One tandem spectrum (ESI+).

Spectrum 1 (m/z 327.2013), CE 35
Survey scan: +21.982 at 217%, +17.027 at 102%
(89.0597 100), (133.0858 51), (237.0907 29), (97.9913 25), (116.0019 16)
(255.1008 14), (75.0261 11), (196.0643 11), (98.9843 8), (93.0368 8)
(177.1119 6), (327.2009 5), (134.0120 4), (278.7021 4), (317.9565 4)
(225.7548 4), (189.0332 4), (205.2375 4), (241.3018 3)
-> heptaethylene glycol, OCCOCCOCCOCCOCCOCCOCCO; C14H30O8, [M+H]+. No standard was run. Likely class: Organooxygen compounds. (p = 0.91). Elutes at 354 s.
Structure candidates for C14H30O8 [M+H]+, most likely first: heptaethylene glycol, OCCOCCOCCOCCOCCOCCOCCO (91%) | something else (9%)
Peak formulas, by exact mass: 89.0597 C4H9O2+ (*CCOCCO) | 133.0858 C6H13O3+ (*CCOCCOCCO) | 177.1119 C8H17O4+ (*CCOCCOCCOCCO) | 327.2009 C14H31O8+ (precursor)

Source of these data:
Acquired on: Thermo Orbitrap ID-X tribrid
Study design: Plasma metabolomics of adult COVID-19 patients to find metabolite changes linked to disease severity (non-severe outpatients versus severe hospitalized patients).
This injection: run type: pooled QC; material: Blood (plasma); chromatography: Reversed phase; Thermo Accucore C18 (100 2.1mm, 2.6um)
Title: Metabolomics of COVID patients
